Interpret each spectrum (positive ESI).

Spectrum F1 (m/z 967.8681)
967.8657 [100%] C61H116NaO6+ (precursor); 95.0860 [12%] C7H11+; 92.0214 [4%]; 67.0550 [4%] C5H7+; 81.0705 [4%] C6H9+; 71.0863 [4%] C5H11+; 85.1021 [3%] C6H13+; 195.0361 [3%]; 577.5096 [3%]; 97.1016 [3%] C7H13+; 109.1012 [3%] C8H13+; 482.4205 [3%]; 524.4847 [3%]; 689.6305 [3%]
ID: Best ion formula, uncertain: C61H116NaO6+. tR 1202 s.

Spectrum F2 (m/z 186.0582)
186.0580 [100%] C8H12NO2S+ (precursor); 106.0655 [16%] C7H8N+ loss of CH4O2S; 84.9603 [8%]; 93.0577 [5%] C6H7N+•; 168.0473 [4%]; 130.1588 [2%]; 88.0221 [1%] C3H6NS+ loss of C5H6O2; 102.9703 [1%]; 121.9663 [1%]
ID: The ion is C8H12NO2S+. May be an in-source fragment. (p = 0.95). tR 1323 s.

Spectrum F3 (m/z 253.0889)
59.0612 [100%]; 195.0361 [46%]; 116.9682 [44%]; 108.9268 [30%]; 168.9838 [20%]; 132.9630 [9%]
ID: Unassigned. tR 1327 s.

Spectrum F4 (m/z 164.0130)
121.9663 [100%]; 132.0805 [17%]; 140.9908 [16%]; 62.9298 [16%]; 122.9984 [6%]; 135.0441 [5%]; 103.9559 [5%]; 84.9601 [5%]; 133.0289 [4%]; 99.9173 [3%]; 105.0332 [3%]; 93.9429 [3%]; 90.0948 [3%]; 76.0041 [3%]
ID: Unknown. tR 1428 s.

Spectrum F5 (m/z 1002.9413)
95.0860 [100%] C7H11+; 703.6602 [82%] C46H87O4+; 81.0705 [75%] C6H9+; 731.6918 [64%] C48H91O4+; 97.1018 [63%] C7H13+; 83.0860 [55%] C6H11+; 109.1016 [47%] C8H13+; 71.0862 [38%] C5H11+; 603.5321 [32%]; 121.1011 [32%] C9H13+; 135.1167 [29%] C10H15+; 717.6693 [27%]; 729.6706 [26%]; 85.1018 [22%] C6H13+
ID: Ion C64H124NO6+, likely [M+NH4]+ of C64H120O6; structure open. (p = 0.91). tR 1207 s.

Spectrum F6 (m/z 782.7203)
184.0733 [100%] C9H12O4+•; 509.4570 [23%] C32H61O4+; 523.4713 [21%]; 537.4857 [21%]; 86.0970 [19%] C5H12N+; 92.0216 [19%]; 95.0861 [19%] C7H11+; 81.0705 [17%] C6H9+; 71.0862 [16%] C5H11+; 109.1017 [15%] C8H13+; 57.0705 [14%] C4H9+; 83.0860 [13%] C6H11+; 67.0548 [12%] C5H7+; 85.1016 [11%] C6H13+
ID: Precursor ion composition C48H96NO6+; no structure assigned. tR 1217 s.

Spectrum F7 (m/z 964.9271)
691.6591 [100%]; 95.0860 [67%] C7H11+; 677.6430 [54%]; 71.0862 [54%] C5H11+; 81.0705 [49%] C6H9+; 705.6744 [38%]; 85.1017 [37%] C6H13+; 109.1015 [36%] C8H13+; 565.5180 [33%]; 551.5028 [30%]; 83.0861 [29%] C6H11+; 97.1016 [28%] C7H13+; 67.0549 [25%] C5H7+; 663.6268 [21%]
ID: triacylglycerol; TG 58:0; C61H118O6; [M+NH4]+. tR 1210 s.

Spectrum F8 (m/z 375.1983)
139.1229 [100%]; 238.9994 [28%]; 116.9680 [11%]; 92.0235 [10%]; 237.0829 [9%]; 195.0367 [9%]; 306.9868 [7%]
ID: No confident match or formula. tR 1239 s.

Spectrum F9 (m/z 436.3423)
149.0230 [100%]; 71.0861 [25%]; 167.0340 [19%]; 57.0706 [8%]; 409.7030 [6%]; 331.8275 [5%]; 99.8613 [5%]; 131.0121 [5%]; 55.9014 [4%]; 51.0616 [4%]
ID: Unassigned. tR 1383 s.

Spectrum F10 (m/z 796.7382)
523.4733 [100%] C33H63O4+; 71.0863 [77%] C5H11+; 95.0859 [59%] C7H11+; 57.0706 [46%] C4H9+; 537.4881 [42%] C34H65O4+; 551.5018 [40%]; 85.1017 [39%] C6H13+; 109.1013 [38%] C8H13+; 81.0704 [37%] C6H9+; 67.0548 [28%] C5H7+; 184.0731 [27%] C9H12O4+•; 524.4771 [27%]; 69.0705 [26%] C5H9+; 97.1013 [15%] C7H13+
ID: The ion is C49H98NO6+. (p = 1.00). tR 1250 s.

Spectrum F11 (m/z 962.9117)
663.6282 [100%]; 95.0860 [80%] C7H11+; 689.6436 [77%]; 577.5186 [69%]; 81.0705 [64%] C6H9+; 71.0862 [48%] C5H11+; 83.0861 [44%] C6H11+; 85.1017 [40%] C6H13+; 109.1015 [38%] C8H13+; 67.0550 [37%] C5H7+; 605.5497 [36%]; 691.6591 [35%]; 97.1017 [35%] C7H13+; 69.0706 [34%] C5H9+
ID: triacylglycerol; TG 58:1; C61H116O6; [M+NH4]+. tR 1200 s.

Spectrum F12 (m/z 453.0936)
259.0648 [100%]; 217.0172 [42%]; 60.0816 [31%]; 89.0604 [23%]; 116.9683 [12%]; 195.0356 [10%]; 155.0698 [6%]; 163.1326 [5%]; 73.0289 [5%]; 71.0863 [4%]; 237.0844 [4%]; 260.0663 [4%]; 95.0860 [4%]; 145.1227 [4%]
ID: Not annotated. tR 1237 s.

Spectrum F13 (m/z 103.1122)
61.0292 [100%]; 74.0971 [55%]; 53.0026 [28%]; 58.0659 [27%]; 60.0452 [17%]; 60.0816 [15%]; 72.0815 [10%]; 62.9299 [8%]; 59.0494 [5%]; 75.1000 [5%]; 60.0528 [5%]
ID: Unknown. tR 1344 s.

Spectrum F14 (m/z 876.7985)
577.5211 [100%] C37H69O4+; 603.5321 [51%]; 95.0859 [50%] C7H11+; 81.0705 [47%] C6H9+; 67.0549 [38%] C5H7+; 83.0860 [38%] C6H11+; 109.1014 [36%] C8H13+; 69.0705 [33%] C5H9+; 100.1125 [27%]; 93.0702 [27%] C7H9+; 578.5206 [25%]; 97.1017 [25%] C7H13+; 71.0861 [15%] C5H11+; 576.5004 [11%] C36H66NO4+
ID: The ion is C55H106NO6+. Likely class: Glycerolipids. (p = 1.00). tR 1243 s.

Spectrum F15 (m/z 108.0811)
108.0811 [100%] C7H10N+ (precursor); 93.0575 [10%] C6H7N+•; 92.0211 [8%]; 67.0549 [3%] C5H7+ loss of C2H3N; 90.9165 [3%]; 80.0500 [2%] C5H6N+ loss of C2H4; 66.0343 [2%] C4H4N+ loss of C3H6; 81.0702 [2%] C6H9+ loss of HCN
ID: The ion is C7H10N+. (p = 0.92). tR 1355 s.

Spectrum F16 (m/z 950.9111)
677.6436 [100%]; 95.0859 [55%] C7H11+; 71.0862 [48%] C5H11+; 81.0705 [39%] C6H9+; 551.5034 [37%] C35H67O4+; 85.1017 [32%] C6H13+; 691.6586 [32%]; 109.1015 [29%] C8H13+; 83.0861 [26%] C6H11+; 663.6285 [24%] C43H83O4+; 537.4874 [24%]; 97.1016 [20%] C7H13+; 678.6481 [19%]; 67.0550 [18%] C5H7+
ID: Lipid: TG 57:0 (C60H116O6, [M+NH4]+). tR 1206 s.

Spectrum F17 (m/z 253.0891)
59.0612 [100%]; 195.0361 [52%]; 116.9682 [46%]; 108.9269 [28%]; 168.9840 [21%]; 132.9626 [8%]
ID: Unassigned. tR 1354 s.

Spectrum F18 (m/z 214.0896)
214.0891 [100%] C10H16NO2S+ (precursor); 88.0762 [46%] C4H10NO+ loss of C6H6OS; 106.0655 [14%] C7H8N+ loss of C3H8O2S; 92.0235 [13%]; 186.0575 [5%]; 74.0968 [5%] C4H12N+ loss of C6H4O2S; 92.0183 [4%]; 83.0858 [4%] C6H11+ loss of C4H5NO2S; 168.0477 [3%] C8H10NOS+ loss of C2H6O; 154.0944 [3%]
ID: The ion is C10H16NO2S+. (p = 0.99). tR 1322 s.

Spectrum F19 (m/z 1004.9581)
95.0860 [100%] C7H11+; 731.6898 [85%]; 97.1016 [61%] C7H13+; 81.0705 [59%] C6H9+; 85.1017 [56%] C6H13+; 83.0860 [55%] C6H11+; 745.7089 [52%] C49H93O4+; 705.6729 [49%]; 109.1014 [47%] C8H13+; 71.0863 [39%] C5H11+; 717.6704 [33%]; 537.4851 [30%]; 759.7184 [27%]; 509.4554 [23%]
ID: Best ion formula, uncertain: C64H126NO6+. tR 1217 s.

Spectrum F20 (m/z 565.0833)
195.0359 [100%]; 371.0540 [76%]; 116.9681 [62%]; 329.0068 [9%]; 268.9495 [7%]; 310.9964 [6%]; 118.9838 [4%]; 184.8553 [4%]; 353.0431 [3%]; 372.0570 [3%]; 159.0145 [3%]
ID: No confident match or formula. tR 1262 s.

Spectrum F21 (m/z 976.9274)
95.0860 [100%] C7H11+; 677.6438 [84%]; 81.0705 [81%] C6H9+; 703.6595 [80%]; 109.1014 [59%] C8H13+; 71.0862 [54%] C5H11+; 83.0860 [51%] C6H11+; 577.5192 [47%] C37H69O4+; 97.1016 [43%] C7H13+; 85.1017 [42%] C6H13+; 69.0706 [41%] C5H9+; 717.6779 [30%] C47H89O4+; 689.6454 [29%] C45H85O4+; 705.6728 [23%]
ID: triacylglycerol; TG 59:1; C62H118O6; [M+NH4]+. tR 1203 s.

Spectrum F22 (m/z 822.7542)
549.4877 [100%] C35H65O4+; 95.0860 [83%] C7H11+; 81.0705 [64%] C6H9+; 71.0863 [62%] C5H11+; 551.5041 [59%] C35H67O4+; 83.0861 [57%] C6H11+; 69.0706 [53%] C5H9+; 523.4719 [52%]; 109.1015 [48%] C8H13+; 67.0548 [37%] C5H7+; 85.1020 [35%] C6H13+; 563.5016 [31%]; 97.1016 [30%] C7H13+; 92.0202 [27%]
ID: The ion is C51H100NO6+. Likely class: Glycerolipids. (p = 1.00). tR 1201 s.

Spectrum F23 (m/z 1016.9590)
95.0860 [100%] C7H11+; 717.6728 [95%]; 81.0704 [86%] C6H9+; 745.7076 [84%] C49H93O4+; 83.0862 [56%] C6H11+; 71.0863 [48%] C5H11+; 97.1015 [46%] C7H13+; 603.5363 [46%] C39H71O4+; 743.6877 [44%]; 109.1014 [39%] C8H13+; 121.1013 [37%] C9H13+; 549.4860 [31%]; 85.1018 [31%] C6H13+; 521.4529 [28%]
ID: Best ion formula, uncertain: C65H126NO6+. tR 1214 s.

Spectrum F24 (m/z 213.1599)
88.0762 [100%] C4H10NO+ loss of C7H11NO; 213.1588 [46%] C11H21N2O2+ (precursor); 153.1389 [6%] C9H17N2+ loss of C2H4O2; 106.0656 [5%] C7H8N+ loss of C4H13NO2; 141.1414 [5%]; 171.9781 [4%]; 110.0853 [4%]; 65.0440 [3%]
ID: Ion C11H21N2O2+, likely [M+H]+ of C11H20N2O2; structure open. Likely class: Oxazinanes. (p = 0.97). tR 1348 s.
Possible structures for C11H20N2O2 [M+H]+ (probability): N-cyclohexylmorpholine-4-carboxamide, O=C(NC1CCCCC1)N1CCOCC1: 28%; something else: 72%

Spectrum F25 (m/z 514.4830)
71.0863 [100%] C5H11+; 57.0707 [96%] C4H9+; 85.1017 [74%] C6H13+; 129.0544 [62%] C6H9O3+; 111.0443 [53%] C6H7O2+; 101.0603 [42%] C5H9O2+; 311.2588 [36%]; 497.4572 [31%] C31H61O4+ loss of NH3; 92.0248 [29%]; 297.2439 [27%]; 92.0187 [16%]; 147.0650 [14%] C6H11O4+; 100.1127 [12%]; 261.0291 [9%]
ID: Ion C31H64NO4+, likely [M+NH4]+ of C31H60O4; structure open. Likely class: Fatty Acyls. (p = 0.98). tR 1212 s.
Possible structures for C31H60O4 [M+NH4]+ (probability): 1-O-dodecyl 6-O-tridecyl hexanedioate, CCCCCCCCCCCCCOC(=O)CCCCC(=O)OCCCCCCCCCCCC: 11%; CC(C)CCCCCCCCCCOC(=O)CCCCC(=O)OCCCCCCCCCC(C)C (in silico): 4%; something else: 85%

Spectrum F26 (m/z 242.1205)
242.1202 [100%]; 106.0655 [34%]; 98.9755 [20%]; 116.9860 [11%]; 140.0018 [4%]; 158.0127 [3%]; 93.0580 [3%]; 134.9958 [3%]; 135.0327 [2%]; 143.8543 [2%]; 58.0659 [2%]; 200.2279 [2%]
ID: Unassigned. tR 1379 s.

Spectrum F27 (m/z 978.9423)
705.6746 [100%]; 95.0860 [66%] C7H11+; 71.0862 [53%] C5H11+; 85.1017 [49%] C6H13+; 81.0705 [43%] C6H9+; 677.6437 [37%]; 109.1015 [35%] C8H13+; 719.6926 [35%] C47H91O4+; 565.5178 [30%]; 691.6609 [29%] C45H87O4+; 83.0860 [25%] C6H11+; 551.5023 [24%]; 97.1016 [22%] C7H13+; 537.4865 [20%]
ID: [M+NH4]+ of TG 59:0, C62H120O6 (rule-based lipid annotation). tR 1223 s.

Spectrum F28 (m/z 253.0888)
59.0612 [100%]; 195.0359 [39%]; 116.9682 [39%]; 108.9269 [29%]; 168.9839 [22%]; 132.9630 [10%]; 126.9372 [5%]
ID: No confident match or formula. tR 1336 s.

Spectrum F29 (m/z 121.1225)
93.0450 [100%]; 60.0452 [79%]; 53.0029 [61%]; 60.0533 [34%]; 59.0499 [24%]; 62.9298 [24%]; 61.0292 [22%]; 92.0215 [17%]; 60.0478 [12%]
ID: Unknown. tR 1355 s.

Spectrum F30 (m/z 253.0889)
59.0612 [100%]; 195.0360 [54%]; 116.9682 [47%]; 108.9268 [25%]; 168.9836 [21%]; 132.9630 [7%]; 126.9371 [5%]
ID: No annotation. tR 1371 s.

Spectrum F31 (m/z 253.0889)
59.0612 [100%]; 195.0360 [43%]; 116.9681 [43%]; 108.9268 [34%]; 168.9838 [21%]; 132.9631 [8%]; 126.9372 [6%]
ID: Unknown. tR 1309 s.

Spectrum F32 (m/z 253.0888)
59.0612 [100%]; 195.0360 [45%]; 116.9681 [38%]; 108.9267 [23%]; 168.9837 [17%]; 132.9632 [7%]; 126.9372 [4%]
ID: Unknown. tR 1318 s.

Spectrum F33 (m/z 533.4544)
533.4545 [100%] C32H62NaO4+ (precursor); 92.0244 [11%]; 92.0187 [10%]; 73.0292 [5%] C3H5O2+; 60.0201 [5%]
ID: Ion C32H62NaO4+, likely [M+Na]+ of C32H62O4; structure open. This ion alone may not settle the call. (p = 0.92). tR 1454 s.

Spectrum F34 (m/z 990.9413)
95.0860 [100%] C7H11+; 81.0704 [69%] C6H9+; 717.6735 [68%]; 83.0860 [62%] C6H11+; 691.6583 [58%]; 71.0863 [48%] C5H11+; 109.1015 [47%] C8H13+; 97.1017 [42%] C7H13+; 69.0705 [40%] C5H9+; 85.1019 [37%] C6H13+; 731.6868 [35%]; 577.5172 [33%]; 703.6556 [30%]; 745.7094 [30%] C49H93O4+
ID: triacylglycerol; TG 60:1; C63H120O6; [M+NH4]+. tR 1211 s.

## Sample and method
Organism: Homo sapiens
Mass spectrometer: Q-Exactive MS
Study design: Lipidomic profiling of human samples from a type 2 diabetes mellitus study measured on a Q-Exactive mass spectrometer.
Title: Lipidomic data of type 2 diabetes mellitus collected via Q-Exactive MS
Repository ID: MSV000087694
